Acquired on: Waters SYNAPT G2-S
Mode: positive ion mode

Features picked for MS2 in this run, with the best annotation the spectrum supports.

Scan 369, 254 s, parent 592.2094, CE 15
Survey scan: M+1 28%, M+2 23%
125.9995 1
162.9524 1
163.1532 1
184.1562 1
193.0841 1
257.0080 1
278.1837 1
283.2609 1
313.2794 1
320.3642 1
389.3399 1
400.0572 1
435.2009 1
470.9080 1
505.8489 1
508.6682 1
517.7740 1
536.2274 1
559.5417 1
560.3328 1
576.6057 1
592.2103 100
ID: No confident match or formula.

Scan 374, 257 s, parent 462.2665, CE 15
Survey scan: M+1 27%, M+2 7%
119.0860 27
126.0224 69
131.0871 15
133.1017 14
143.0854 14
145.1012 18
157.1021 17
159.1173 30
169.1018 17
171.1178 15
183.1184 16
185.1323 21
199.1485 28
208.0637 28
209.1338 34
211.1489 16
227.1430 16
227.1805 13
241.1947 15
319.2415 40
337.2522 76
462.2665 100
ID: Level 3: related to the [M+H-2H2O]+ ion of Taurodeoxycholic acid, CC(CCC(=O)NCCS(=O)(=O)O)C1CCC2C3CCC4CC(O)CCC4(C)C3CC(O)C12C, with -H2 (-2.0157 Da). That gives C26H40NO4S+. The scaffold is a hypothesis.
Peaks:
119.0860 C9H11+
126.0224 C2H8NO3S+
133.1017 C10H13+
143.0854 C11H11+
145.1012 C11H13+
157.1021 C12H13+
159.1173 C12H15+
171.1178 C13H15+
183.1184 C14H15+
185.1323 C14H17+
199.1485 C15H19+
208.0637 C7H14NO4S+
209.1338 C16H17+
211.1489 C16H19+
227.1430 C16H19O+
227.1805 C17H23+
241.1947 C18H25+
319.2415 C24H31+
337.2522 C24H33O+
462.2665 precursor

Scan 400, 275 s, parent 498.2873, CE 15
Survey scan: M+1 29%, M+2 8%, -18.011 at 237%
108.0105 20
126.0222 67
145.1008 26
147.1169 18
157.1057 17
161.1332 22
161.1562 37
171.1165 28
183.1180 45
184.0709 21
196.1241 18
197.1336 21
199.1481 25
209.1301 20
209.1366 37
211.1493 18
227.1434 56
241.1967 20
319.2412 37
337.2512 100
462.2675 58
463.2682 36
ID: Composition C26H44NO6S+; not identified further. Likely class: Steroids and steroid derivatives. Confidence 1.00.
Peaks:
108.0105 C2H6NO2S+
126.0222 C2H8NO3S+
145.1008 C11H13+
147.1169 C11H15+
157.1057 C9H17S+
161.1332 C12H17+
171.1165 C13H15+
183.1180 C14H15+
196.1241 C15H16+•
197.1336 C15H17+
199.1481 C15H19+
209.1366 C13H21S+
211.1493 C16H19+
227.1434 C16H19O+
241.1967 C18H25+
319.2412 C24H31+
337.2512 C24H33O+
462.2675 C26H40NO4S+

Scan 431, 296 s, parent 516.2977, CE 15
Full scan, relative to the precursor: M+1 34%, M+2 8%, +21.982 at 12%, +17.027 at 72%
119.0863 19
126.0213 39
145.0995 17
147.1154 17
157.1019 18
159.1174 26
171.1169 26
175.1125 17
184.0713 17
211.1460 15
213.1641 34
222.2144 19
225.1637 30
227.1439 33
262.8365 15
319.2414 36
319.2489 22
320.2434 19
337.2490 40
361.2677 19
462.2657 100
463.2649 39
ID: [M+H]+ of C26H45NO7S: Taurocholic acid, CC(CCC(=O)NCCS(=O)(=O)O)C1CCC2C3C(O)CC4CC(O)CCC4(C)C3CC(O)C12C, or an isomer much like it. Confidence 0.93.
Peaks:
119.0863 C9H11+
126.0213 C2H8NO3S+
157.1019 C12H13+
159.1174 C12H15+
171.1169 C13H15+
175.1125 C12H15O+
213.1641 C16H21+
225.1637 C17H21+
227.1439 C16H19O+
319.2414 C24H31+
319.2489 C17H35O5+
Chance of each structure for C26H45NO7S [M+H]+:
Taurocholic acid, CC(CCC(=O)NCCS(=O)(=O)O)C1CCC2C3C(O)CC4CC(O)CCC4(C)C3CC(O)C12C, p=16%
CC(CCC(=O)NCCS(=O)(=O)O)C1CCC2C3(O)CCC4CC(O)CCC4(C)C3CC(O)C12C, p=8%
taurohyocholic acid, CC(CCC(=O)NCCS(=O)(=O)O)C1CCC2C3C(O)C(O)C4CC(O)CCC4(C)C3CCC12C, p=6%
CC(CCC(=O)NCCS(=O)(=O)O)C1CCC2C3C(O)CC4CC(O)CCC4(C)C3C(O)CC12C, p=4%
something else, p=66%
